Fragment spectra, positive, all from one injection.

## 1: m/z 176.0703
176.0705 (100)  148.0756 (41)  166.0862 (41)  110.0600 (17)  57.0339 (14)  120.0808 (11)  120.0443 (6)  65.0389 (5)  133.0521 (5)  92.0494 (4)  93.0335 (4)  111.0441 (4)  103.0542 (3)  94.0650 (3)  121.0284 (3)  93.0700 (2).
Composition C10H10NO2+; not identified further. (p = 1.00). Observed at 4.3 min.
Peaks: 57.0339: C3H5O+ | 65.0389: C5H5+ | 92.0494: C6H6N+ | 93.0335: C6H5O+ | 93.0700: C7H9+ | 94.0650: C6H8N+ | 103.0542: C8H7+ | 110.0600: C6H8NO+ | 111.0441: C6H7O2+ | 120.0443: C7H6NO+ | 120.0808: C8H10N+ | 121.0284: C7H5O2+ | 133.0521: C8H7NO+• | 148.0756: C9H10NO+ | 176.0705: C10H10NO2+ (precursor)

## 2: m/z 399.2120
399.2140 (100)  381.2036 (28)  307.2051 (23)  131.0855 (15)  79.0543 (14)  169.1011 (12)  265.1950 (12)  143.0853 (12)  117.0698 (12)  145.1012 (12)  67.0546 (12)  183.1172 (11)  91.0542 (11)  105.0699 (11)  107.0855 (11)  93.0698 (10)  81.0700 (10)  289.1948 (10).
Likely formula C22H32O5 ([M+Na]+, ion C22H32NaO5+). (p = 0.92). Observed at 4.4 min.
Peaks: 67.0546: C5H7+ | 79.0543: C6H7+ | 81.0700: C6H9+ | 91.0542: C7H7+ | 93.0698: C7H9+ | 105.0699: C8H9+ | 107.0855: C8H11+ | 117.0698: C9H9+ | 131.0855: C10H11+ | 143.0853: C11H11+ | 145.1012: C11H13+ | 169.1011: C13H13+ | 183.1172: C14H15+ | 265.1950: C20H25+ | 307.2051: C22H27O+ | 381.2036: C22H30NaO4+ | 399.2140: C22H32NaO5+ (precursor)
Possible structures for C22H32O5 [M+Na]+ (probability): 17-hydroxy-E4-neuroprostane, CCC=CCC(O)C=CC1C(O)CC(=O)C1CC=CCC=CCCC(=O)O: 0.14 | 13-epi-13-D4t-NeuroP, CCC1C(=O)CC(O)C1C=CC(O)CC=CCC=CCC=CCCC(=O)O: 0.05 | CCC=CCC=CCC1C(=O)CC(O)C1C=CC(O)CC=CCCC(=O)O: 0.04 | CCC=CCC1C(=O)CC(O)C1C=CC(O)CC=CCC=CCCC(=O)O: 0.03 | other: 0.74

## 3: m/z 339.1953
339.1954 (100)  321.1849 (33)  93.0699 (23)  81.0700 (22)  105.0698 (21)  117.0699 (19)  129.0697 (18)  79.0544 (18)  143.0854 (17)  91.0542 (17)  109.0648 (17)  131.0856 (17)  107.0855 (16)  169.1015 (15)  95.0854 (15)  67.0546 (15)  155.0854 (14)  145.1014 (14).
Composition C22H27O3+; not identified further. (p = 1.00). Observed at 4.7 min.
Peaks: 67.0546: C5H7+ | 79.0544: C6H7+ | 81.0700: C6H9+ | 91.0542: C7H7+ | 93.0699: C7H9+ | 95.0854: C7H11+ | 105.0698: C8H9+ | 107.0855: C8H11+ | 109.0648: C7H9O+ | 117.0699: C9H9+ | 129.0697: C10H9+ | 131.0856: C10H11+ | 143.0854: C11H11+ | 145.1014: C11H13+ | 155.0854: C12H11+ | 169.1015: C13H13+ | 321.1849: C22H25O2+ | 339.1954: C22H27O3+ (precursor)

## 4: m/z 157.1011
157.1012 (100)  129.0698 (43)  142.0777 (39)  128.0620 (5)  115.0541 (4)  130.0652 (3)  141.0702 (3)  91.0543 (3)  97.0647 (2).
Composition C12H13+; not identified further. (p = 1.00). Observed at 4.3 min.
Peaks: 91.0543: C7H7+ | 115.0541: C9H7+ | 128.0620: C10H8+• | 129.0698: C10H9+ | 141.0702: C11H9+ | 142.0777: C11H10+• | 157.1012: C12H13+ (precursor)

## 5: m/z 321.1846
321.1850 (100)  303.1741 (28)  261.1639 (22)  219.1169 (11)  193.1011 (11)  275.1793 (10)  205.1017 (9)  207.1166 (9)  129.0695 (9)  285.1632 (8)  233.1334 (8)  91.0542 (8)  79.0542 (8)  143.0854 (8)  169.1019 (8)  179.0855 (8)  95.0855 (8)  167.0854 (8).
Composition C22H25O2+; not identified further. (p = 0.95). Observed at 4.4 min.
Peaks: 79.0542: C6H7+ | 91.0542: C7H7+ | 95.0855: C7H11+ | 129.0695: C10H9+ | 143.0854: C11H11+ | 167.0854: C13H11+ | 169.1019: C13H13+ | 179.0855: C14H11+ | 193.1011: C15H13+ | 205.1017: C16H13+ | 207.1166: C16H15+ | 219.1169: C17H15+ | 233.1334: C18H17+ | 261.1639: C20H21+ | 275.1793: C21H23+ | 285.1632: C22H21+ | 303.1741: C22H23O+ | 321.1850: C22H25O2+ (precursor)

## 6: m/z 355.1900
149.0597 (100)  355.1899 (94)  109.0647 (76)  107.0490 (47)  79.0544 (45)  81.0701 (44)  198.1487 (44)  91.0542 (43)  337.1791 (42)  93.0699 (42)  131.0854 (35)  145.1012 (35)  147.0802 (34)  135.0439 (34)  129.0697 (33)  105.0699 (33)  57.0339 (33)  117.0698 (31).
Composition C22H27O4+; not identified further. (p = 1.00). Observed at 4.4 min.
Peaks: 57.0339: C3H5O+ | 79.0544: C6H7+ | 81.0701: C6H9+ | 91.0542: C7H7+ | 93.0699: C7H9+ | 105.0699: C8H9+ | 107.0490: C7H7O+ | 109.0647: C7H9O+ | 117.0698: C9H9+ | 129.0697: C10H9+ | 131.0854: C10H11+ | 135.0439: C8H7O2+ | 145.1012: C11H13+ | 147.0802: C10H11O+ | 149.0597: C9H9O2+ | 337.1791: C22H25O3+ | 355.1899: C22H27O4+ (precursor)

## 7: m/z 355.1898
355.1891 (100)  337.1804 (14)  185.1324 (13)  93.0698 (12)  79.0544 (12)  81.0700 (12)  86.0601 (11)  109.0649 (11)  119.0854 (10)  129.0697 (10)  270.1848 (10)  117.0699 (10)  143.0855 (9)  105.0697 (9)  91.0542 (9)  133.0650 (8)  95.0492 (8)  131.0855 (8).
Composition C22H27O4+; not identified further. (p = 0.98). Observed at 4.8 min.
Peaks: 79.0544: C6H7+ | 81.0700: C6H9+ | 91.0542: C7H7+ | 93.0698: C7H9+ | 95.0492: C6H7O+ | 105.0697: C8H9+ | 109.0649: C7H9O+ | 117.0699: C9H9+ | 119.0854: C9H11+ | 129.0697: C10H9+ | 131.0855: C10H11+ | 133.0650: C9H9O+ | 143.0855: C11H11+ | 185.1324: C14H17+ | 337.1804: C22H25O3+ | 355.1891: C22H27O4+ (precursor)

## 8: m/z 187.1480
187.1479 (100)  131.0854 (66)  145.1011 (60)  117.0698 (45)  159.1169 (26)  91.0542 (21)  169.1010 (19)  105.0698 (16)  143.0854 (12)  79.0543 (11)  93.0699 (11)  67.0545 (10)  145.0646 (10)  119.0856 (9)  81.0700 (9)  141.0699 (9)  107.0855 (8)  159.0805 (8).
Composition C14H19+; not identified further. (p = 0.99). Observed at 4.8 min.
Peaks: 67.0545: C5H7+ | 79.0543: C6H7+ | 81.0700: C6H9+ | 91.0542: C7H7+ | 93.0699: C7H9+ | 105.0698: C8H9+ | 107.0855: C8H11+ | 117.0698: C9H9+ | 119.0856: C9H11+ | 131.0854: C10H11+ | 143.0854: C11H11+ | 145.1011: C11H13+ | 159.1169: C12H15+ | 187.1479: C14H19+ (precursor)

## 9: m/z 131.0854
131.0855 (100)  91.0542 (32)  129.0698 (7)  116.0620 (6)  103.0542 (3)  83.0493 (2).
Composition C10H11+; not identified further. Likely class: Benzene and substituted derivatives. (p = 1.00). Observed at 4.5 min.
Peaks: 91.0542: C7H7+ | 103.0542: C8H7+ | 116.0620: C9H8+• | 131.0855: C10H11+ (precursor)

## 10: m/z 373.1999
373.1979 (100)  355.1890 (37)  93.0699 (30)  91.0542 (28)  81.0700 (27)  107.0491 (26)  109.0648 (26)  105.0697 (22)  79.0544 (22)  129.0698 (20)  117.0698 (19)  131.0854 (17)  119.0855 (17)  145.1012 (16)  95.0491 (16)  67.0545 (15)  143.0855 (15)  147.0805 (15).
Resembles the [M+H]+ spectrum of Bufarenogin (CC12CCC(O)CC1CCC1C2C(=O)C(O)C2(C)C(c3ccc(=O)oc3)CCC12O, m/z 417.2272); the precursor differs by -C2H4O. So [M+H]+ of C22H28O5. The link is tentative. Observed at 4.3 min.
Peaks: 67.0545: C5H7+ | 79.0544: C6H7+ | 81.0700: C6H9+ | 91.0542: C7H7+ | 93.0699: C7H9+ | 95.0491: C6H7O+ | 105.0697: C8H9+ | 107.0491: C7H7O+ | 109.0648: C7H9O+ | 117.0698: C9H9+ | 119.0855: C9H11+ | 129.0698: C10H9+ | 131.0854: C10H11+ | 143.0855: C11H11+ | 145.1012: C11H13+ | 147.0805: C10H11O+ | 355.1890: C22H27O4+ | 373.1979: C22H29O5+ (precursor)

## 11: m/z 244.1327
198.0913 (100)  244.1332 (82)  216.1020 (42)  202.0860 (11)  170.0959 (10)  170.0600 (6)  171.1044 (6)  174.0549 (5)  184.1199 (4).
Composition C15H18NO2+; not identified further. (p = 0.92). Observed at 4.4 min.
Peaks: 170.0600: C11H8NO+ | 170.0959: C12H12N+ | 174.0549: C10H8NO2+ | 198.0913: C13H12NO+ | 202.0860: C12H12NO2+ | 216.1020: C13H14NO2+ | 244.1332: C15H18NO2+ (precursor)

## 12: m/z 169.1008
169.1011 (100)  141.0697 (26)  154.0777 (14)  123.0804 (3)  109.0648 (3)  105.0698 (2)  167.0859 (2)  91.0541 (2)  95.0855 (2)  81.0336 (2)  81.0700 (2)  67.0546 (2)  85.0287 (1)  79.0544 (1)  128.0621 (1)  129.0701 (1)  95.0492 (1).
Composition C13H13+; not identified further. (p = 1.00). Observed at 4.2 min.
Peaks: 67.0546: C5H7+ | 79.0544: C6H7+ | 81.0700: C6H9+ | 91.0541: C7H7+ | 105.0698: C8H9+ | 129.0701: C10H9+ | 141.0697: C11H9+ | 154.0777: C12H10+• | 169.1011: C13H13+ (precursor)

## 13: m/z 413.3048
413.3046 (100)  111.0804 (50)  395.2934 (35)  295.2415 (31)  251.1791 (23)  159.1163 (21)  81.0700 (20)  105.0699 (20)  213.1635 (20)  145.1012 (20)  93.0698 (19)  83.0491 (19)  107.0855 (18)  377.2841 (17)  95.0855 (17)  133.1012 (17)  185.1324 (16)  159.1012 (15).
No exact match. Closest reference: 9-acetyl-17-hydroxy-10,14-dimethyl-20-oxahexacyclo[11.9.0.0<2,10>.0<4,9>.0<14, 19>.0<19,21>]docosane, CC(=O)C12CCCCC1CC1C3CC4OC45CC(O)CCC5(C)C3CCC12C ([M+H-H2O]+ 369.2788), shifted by +44.0262 (+C2H4O). Ion formula C27H41O3+. The scaffold is a hypothesis. Observed at 4.4 min.
Peaks: 81.0700: C6H9+ | 93.0698: C7H9+ | 95.0855: C7H11+ | 105.0699: C8H9+ | 107.0855: C8H11+ | 111.0804: C7H11O+ | 133.1012: C10H13+ | 145.1012: C11H13+ | 159.1163: C12H15+ | 185.1324: C14H17+ | 213.1635: C16H21+ | 377.2841: C27H37O+ | 395.2934: C27H39O2+ | 413.3046: C27H41O3+ (precursor)

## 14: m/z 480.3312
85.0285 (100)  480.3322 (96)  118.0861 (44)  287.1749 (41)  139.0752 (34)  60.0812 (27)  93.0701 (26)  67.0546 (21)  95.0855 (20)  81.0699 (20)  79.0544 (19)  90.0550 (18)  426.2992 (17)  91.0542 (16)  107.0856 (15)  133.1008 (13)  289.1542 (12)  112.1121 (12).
acylcarnitine; CAR 20:4;O2; C27H45NO6; [M+H]+. Observed at 4.5 min.
Peaks: 60.0812: C3H10N+ | 67.0546: C5H7+ | 79.0544: C6H7+ | 81.0699: C6H9+ | 85.0285: C4H5O2+ | 90.0550: C3H8NO2+ | 91.0542: C7H7+ | 93.0701: C7H9+ | 95.0855: C7H11+ | 107.0856: C8H11+ | 112.1121: C7H14N+ | 118.0861: C5H12NO2+ | 133.1008: C10H13+ | 139.0752: C8H11O2+ | 426.2992: C27H40NO3+ | 480.3322: C27H46NO6+ (precursor)

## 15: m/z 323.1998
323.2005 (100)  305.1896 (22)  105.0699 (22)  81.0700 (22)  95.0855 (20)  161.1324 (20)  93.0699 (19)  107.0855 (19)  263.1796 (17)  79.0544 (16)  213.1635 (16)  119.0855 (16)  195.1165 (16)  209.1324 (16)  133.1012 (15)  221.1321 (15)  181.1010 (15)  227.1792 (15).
Composition C22H27O2+; not identified further. (p = 0.99). Observed at 4.2 min.
Peaks: 79.0544: C6H7+ | 81.0700: C6H9+ | 93.0699: C7H9+ | 95.0855: C7H11+ | 105.0699: C8H9+ | 107.0855: C8H11+ | 119.0855: C9H11+ | 133.1012: C10H13+ | 161.1324: C12H17+ | 181.1010: C14H13+ | 195.1165: C15H15+ | 209.1324: C16H17+ | 213.1635: C16H21+ | 221.1321: C17H17+ | 227.1792: C17H23+ | 263.1796: C20H23+ | 305.1896: C22H25O+ | 323.2005: C22H27O2+ (precursor)

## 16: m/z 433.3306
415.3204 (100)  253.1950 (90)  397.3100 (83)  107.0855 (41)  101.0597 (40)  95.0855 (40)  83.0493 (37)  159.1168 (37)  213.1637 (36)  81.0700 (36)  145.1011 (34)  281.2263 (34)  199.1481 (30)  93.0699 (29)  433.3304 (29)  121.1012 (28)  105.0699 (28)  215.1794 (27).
Composition C27H45O4+; not identified further. Likely class: Steroids and steroid derivatives. (p = 1.00). Observed at 4.5 min.
Peaks: 81.0700: C6H9+ | 83.0493: C5H7O+ | 93.0699: C7H9+ | 95.0855: C7H11+ | 101.0597: C5H9O2+ | 105.0699: C8H9+ | 107.0855: C8H11+ | 121.1012: C9H13+ | 145.1011: C11H13+ | 159.1168: C12H15+ | 199.1481: C15H19+ | 213.1637: C16H21+ | 215.1794: C16H23+ | 397.3100: C27H41O2+ | 415.3204: C27H43O3+ | 433.3304: C27H45O4+ (precursor)

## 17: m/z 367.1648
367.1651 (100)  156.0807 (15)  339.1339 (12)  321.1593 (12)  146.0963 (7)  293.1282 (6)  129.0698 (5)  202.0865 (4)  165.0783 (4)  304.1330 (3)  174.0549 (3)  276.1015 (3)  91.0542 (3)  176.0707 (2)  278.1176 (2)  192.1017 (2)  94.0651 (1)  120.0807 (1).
Likely formula C21H22N2O4 ([M+H]+, ion C21H23N2O4+). (p = 0.95). Observed at 4.3 min.
Peaks: 91.0542: C7H7+ | 94.0651: C6H8N+ | 120.0807: C8H10N+ | 129.0698: C10H9+ | 146.0963: C10H12N+ | 156.0807: C11H10N+ | 165.0783: C9H11NO2+• | 174.0549: C10H8NO2+ | 176.0707: C10H10NO2+ | 192.1017: C11H14NO2+ | 202.0865: C12H12NO2+ | 276.1015: C18H14NO2+ | 278.1176: C18H16NO2+ | 293.1282: C18H17N2O2+ | 304.1330: C20H18NO2+ | 321.1593: C20H21N2O2+ | 339.1339: C19H19N2O4+ | 367.1651: C21H23N2O4+ (precursor)

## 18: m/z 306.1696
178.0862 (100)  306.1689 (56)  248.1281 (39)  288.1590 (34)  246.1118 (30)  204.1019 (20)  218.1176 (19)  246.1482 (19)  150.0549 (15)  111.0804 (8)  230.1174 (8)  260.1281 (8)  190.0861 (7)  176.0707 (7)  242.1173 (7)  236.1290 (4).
Likely formula C17H23NO4 ([M+H]+, ion C17H24NO4+). (p = 0.92). Observed at 4.7 min.
Peaks: 111.0804: C7H11O+ | 150.0549: C8H8NO2+ | 176.0707: C10H10NO2+ | 178.0862: C10H12NO2+ | 190.0861: C11H12NO2+ | 204.1019: C12H14NO2+ | 218.1176: C13H16NO2+ | 230.1174: C14H16NO2+ | 236.1290: C13H18NO3+ | 242.1173: C15H16NO2+ | 246.1118: C14H16NO3+ | 246.1482: C15H20NO2+ | 248.1281: C14H18NO3+ | 260.1281: C15H18NO3+ | 288.1590: C17H22NO3+ | 306.1689: C17H24NO4+ (precursor)

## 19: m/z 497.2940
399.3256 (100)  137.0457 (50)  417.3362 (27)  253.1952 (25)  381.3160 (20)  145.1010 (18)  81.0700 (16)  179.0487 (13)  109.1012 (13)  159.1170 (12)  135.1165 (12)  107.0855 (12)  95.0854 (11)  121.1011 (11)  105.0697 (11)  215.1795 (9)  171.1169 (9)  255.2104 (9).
5b-Cyprinol sulfate, CC(CCCC(CO)COS(=O)(=O)O)C1CCC2C3C(O)CC4CC(O)CCC4(C)C3CC(O)C12C or a close isomer (C27H48O8S, [M+H-2H2O]+). Likely class: Steroids and steroid derivatives. (p = 0.93). Observed at 4.6 min.
Peaks: 81.0700: C6H9+ | 95.0854: C7H11+ | 105.0697: C8H9+ | 107.0855: C8H11+ | 109.1012: C8H13+ | 121.1011: C9H13+ | 135.1165: C10H15+ | 145.1010: C11H13+ | 159.1170: C12H15+ | 171.1169: C13H15+ | 179.0487: C13H7O+ | 215.1795: C16H23+ | 253.1952: C19H25+ | 255.2104: C19H27+ | 399.3256: C27H43O2+ | 417.3362: C27H45O3+
Possible structures for C27H48O8S [M+H-2H2O]+ (probability): CC(CCCC(C)(O)COS(=O)(=O)O)C1CCC2C3C(O)CC4CC(O)CCC4(C)C3CC(O)C12C: 0.07 | 5b-Cyprinol sulfate, CC(CCCC(CO)COS(=O)(=O)O)C1CCC2C3C(O)CC4CC(O)CCC4(C)C3CC(O)C12C: 0.07 | other: 0.86

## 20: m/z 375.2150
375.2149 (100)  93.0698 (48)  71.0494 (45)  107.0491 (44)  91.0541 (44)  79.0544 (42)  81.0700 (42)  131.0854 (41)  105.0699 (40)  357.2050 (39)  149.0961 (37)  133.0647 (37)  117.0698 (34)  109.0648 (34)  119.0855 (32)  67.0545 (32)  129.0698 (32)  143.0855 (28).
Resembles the [M+H]+ spectrum of Canrenoic acid (CC12CCC(=O)C=C1C=CC1C2CCC2(C)C1CCC2(O)CCC(=O)O, m/z 359.2217); the precursor differs by +O. That gives C22H30O5 ([M+H]+). The scaffold is a hypothesis. Observed at 4.3 min.
Peaks: 67.0545: C5H7+ | 71.0494: C4H7O+ | 79.0544: C6H7+ | 81.0700: C6H9+ | 91.0541: C7H7+ | 93.0698: C7H9+ | 105.0699: C8H9+ | 107.0491: C7H7O+ | 109.0648: C7H9O+ | 117.0698: C9H9+ | 119.0855: C9H11+ | 129.0698: C10H9+ | 131.0854: C10H11+ | 133.0647: C9H9O+ | 143.0855: C11H11+ | 149.0961: C10H13O+ | 375.2149: C22H31O5+ (precursor)

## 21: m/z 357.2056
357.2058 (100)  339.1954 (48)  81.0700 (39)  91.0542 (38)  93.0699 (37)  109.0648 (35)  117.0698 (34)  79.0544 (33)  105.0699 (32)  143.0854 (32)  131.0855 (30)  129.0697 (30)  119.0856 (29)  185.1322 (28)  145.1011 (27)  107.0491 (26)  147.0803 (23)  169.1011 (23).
Composition C22H29O4+; not identified further. (p = 1.00). Observed at 4.5 min.
Peaks: 79.0544: C6H7+ | 81.0700: C6H9+ | 91.0542: C7H7+ | 93.0699: C7H9+ | 105.0699: C8H9+ | 107.0491: C7H7O+ | 109.0648: C7H9O+ | 117.0698: C9H9+ | 119.0856: C9H11+ | 129.0697: C10H9+ | 131.0855: C10H11+ | 143.0854: C11H11+ | 145.1011: C11H13+ | 147.0803: C10H11O+ | 169.1011: C13H13+ | 185.1322: C14H17+ | 339.1954: C22H27O3+ | 357.2058: C22H29O4+ (precursor)

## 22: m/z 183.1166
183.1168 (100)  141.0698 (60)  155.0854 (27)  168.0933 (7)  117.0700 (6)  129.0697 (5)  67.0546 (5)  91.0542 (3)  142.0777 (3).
Composition C14H15+; not identified further. (p = 1.00). Observed at 4.5 min.
Peaks: 67.0546: C5H7+ | 91.0542: C7H7+ | 117.0700: C9H9+ | 129.0697: C10H9+ | 141.0698: C11H9+ | 155.0854: C12H11+ | 168.0933: C13H12+• | 183.1168: C14H15+ (precursor)

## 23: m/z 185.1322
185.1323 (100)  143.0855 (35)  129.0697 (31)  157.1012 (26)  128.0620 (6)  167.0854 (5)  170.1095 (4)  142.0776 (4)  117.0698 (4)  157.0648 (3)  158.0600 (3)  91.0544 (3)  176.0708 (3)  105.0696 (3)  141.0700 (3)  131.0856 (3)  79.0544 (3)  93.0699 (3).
Composition C14H17+; not identified further. (p = 1.00). Observed at 4.2 min.
Peaks: 79.0544: C6H7+ | 91.0544: C7H7+ | 93.0699: C7H9+ | 105.0696: C8H9+ | 117.0698: C9H9+ | 128.0620: C10H8+• | 129.0697: C10H9+ | 131.0856: C10H11+ | 141.0700: C11H9+ | 142.0776: C11H10+• | 143.0855: C11H11+ | 157.1012: C12H13+ | 170.1095: C13H14+• | 185.1323: C14H17+ (precursor)

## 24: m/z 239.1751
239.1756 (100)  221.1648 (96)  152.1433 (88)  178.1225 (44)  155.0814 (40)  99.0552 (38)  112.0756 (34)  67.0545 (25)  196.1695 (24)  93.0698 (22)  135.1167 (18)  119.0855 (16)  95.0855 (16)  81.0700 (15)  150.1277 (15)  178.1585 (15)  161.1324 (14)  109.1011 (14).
Composition C13H23N2O2+; not identified further. (p = 0.99). Observed at 4.4 min.
Peaks: 67.0545: C5H7+ | 81.0700: C6H9+ | 93.0698: C7H9+ | 95.0855: C7H11+ | 99.0552: C4H7N2O+ | 109.1011: C8H13+ | 112.0756: C6H10NO+ | 119.0855: C9H11+ | 135.1167: C10H15+ | 150.1277: C10H16N+ | 152.1433: C10H18N+ | 155.0814: C7H11N2O2+ | 161.1324: C12H17+ | 178.1225: C11H16NO+ | 178.1585: C12H20N+ | 196.1695: C12H22NO+ | 221.1648: C13H21N2O+ | 239.1756: C13H23N2O2+ (precursor)

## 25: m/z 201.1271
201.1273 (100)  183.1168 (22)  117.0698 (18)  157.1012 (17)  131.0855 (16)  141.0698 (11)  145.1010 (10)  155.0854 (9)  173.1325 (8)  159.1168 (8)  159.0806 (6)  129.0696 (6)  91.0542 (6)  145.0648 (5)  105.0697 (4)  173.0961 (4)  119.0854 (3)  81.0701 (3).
Composition C14H17O+; not identified further. (p = 1.00). Observed at 4.5 min.
Peaks: 81.0701: C6H9+ | 91.0542: C7H7+ | 105.0697: C8H9+ | 117.0698: C9H9+ | 119.0854: C9H11+ | 129.0696: C10H9+ | 131.0855: C10H11+ | 141.0698: C11H9+ | 145.0648: C10H9O+ | 145.1010: C11H13+ | 155.0854: C12H11+ | 157.1012: C12H13+ | 159.0806: C11H11O+ | 159.1168: C12H15+ | 173.0961: C12H13O+ | 173.1325: C13H17+ | 183.1168: C14H15+ | 201.1273: C14H17O+ (precursor)

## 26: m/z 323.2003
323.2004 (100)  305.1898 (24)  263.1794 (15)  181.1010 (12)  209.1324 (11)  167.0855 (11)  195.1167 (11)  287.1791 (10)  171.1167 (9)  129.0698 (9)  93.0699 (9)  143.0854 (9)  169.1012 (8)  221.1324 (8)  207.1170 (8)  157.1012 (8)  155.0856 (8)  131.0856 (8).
Composition C22H27O2+; not identified further. (p = 1.00). Observed at 4.7 min.
Peaks: 93.0699: C7H9+ | 129.0698: C10H9+ | 131.0856: C10H11+ | 143.0854: C11H11+ | 155.0856: C12H11+ | 157.1012: C12H13+ | 167.0855: C13H11+ | 169.1012: C13H13+ | 171.1167: C13H15+ | 181.1010: C14H13+ | 195.1167: C15H15+ | 207.1170: C16H15+ | 209.1324: C16H17+ | 221.1324: C17H17+ | 263.1794: C20H23+ | 287.1791: C22H23+ | 305.1898: C22H25O+ | 323.2004: C22H27O2+ (precursor)

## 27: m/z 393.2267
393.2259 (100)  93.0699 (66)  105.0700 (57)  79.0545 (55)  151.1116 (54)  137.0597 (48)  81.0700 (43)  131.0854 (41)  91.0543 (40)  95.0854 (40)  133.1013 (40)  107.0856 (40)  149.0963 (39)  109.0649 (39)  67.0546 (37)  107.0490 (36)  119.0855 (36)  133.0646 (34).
Likely formula C22H32O6 ([M+H]+, ion C22H33O6+). (p = 0.84). Observed at 4.7 min.
Peaks: 67.0546: C5H7+ | 79.0545: C6H7+ | 81.0700: C6H9+ | 91.0543: C7H7+ | 93.0699: C7H9+ | 95.0854: C7H11+ | 105.0700: C8H9+ | 107.0490: C7H7O+ | 107.0856: C8H11+ | 109.0649: C7H9O+ | 119.0855: C9H11+ | 131.0854: C10H11+ | 133.0646: C9H9O+ | 133.1013: C10H13+ | 137.0597: C8H9O2+ | 149.0963: C10H13O+ | 151.1116: C10H15O+ | 393.2259: C22H33O6+ (precursor)

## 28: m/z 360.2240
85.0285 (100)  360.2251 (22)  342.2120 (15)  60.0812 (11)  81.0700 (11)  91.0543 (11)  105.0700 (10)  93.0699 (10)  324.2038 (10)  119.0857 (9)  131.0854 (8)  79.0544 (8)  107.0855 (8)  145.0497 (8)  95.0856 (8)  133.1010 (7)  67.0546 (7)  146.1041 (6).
Formula only (level 4): C15H29N5O5, [M+H]+. Observed at 4.7 min.
Peaks: 60.0812: C3H10N+ | 67.0546: C5H7+ | 79.0544: C6H7+ | 81.0700: C6H9+ | 85.0285: C4H5O2+ | 91.0543: C7H7+ | 93.0699: C7H9+ | 95.0856: C7H11+ | 105.0700: C8H9+ | 107.0855: C8H11+ | 119.0857: C9H11+ | 131.0854: C10H11+ | 133.1010: C10H13+ | 145.0497: C6H9O4+ | 324.2038: C15H26N5O3+ | 360.2251: C15H30N5O5+ (precursor)

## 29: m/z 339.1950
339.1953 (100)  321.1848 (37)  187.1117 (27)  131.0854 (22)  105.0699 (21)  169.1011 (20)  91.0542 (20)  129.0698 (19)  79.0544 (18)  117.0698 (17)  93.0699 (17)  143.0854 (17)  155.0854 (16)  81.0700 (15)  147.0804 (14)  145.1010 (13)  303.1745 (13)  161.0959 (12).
Composition C22H27O3+; not identified further. (p = 1.00). Observed at 4.3 min.
Peaks: 79.0544: C6H7+ | 81.0700: C6H9+ | 91.0542: C7H7+ | 93.0699: C7H9+ | 105.0699: C8H9+ | 117.0698: C9H9+ | 129.0698: C10H9+ | 131.0854: C10H11+ | 143.0854: C11H11+ | 145.1010: C11H13+ | 147.0804: C10H11O+ | 155.0854: C12H11+ | 161.0959: C11H13O+ | 169.1011: C13H13+ | 187.1117: C13H15O+ | 303.1745: C22H23O+ | 321.1848: C22H25O2+ | 339.1953: C22H27O3+ (precursor)

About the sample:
Source given for the study: environmental samples
MS platform: Q Exactive
Method: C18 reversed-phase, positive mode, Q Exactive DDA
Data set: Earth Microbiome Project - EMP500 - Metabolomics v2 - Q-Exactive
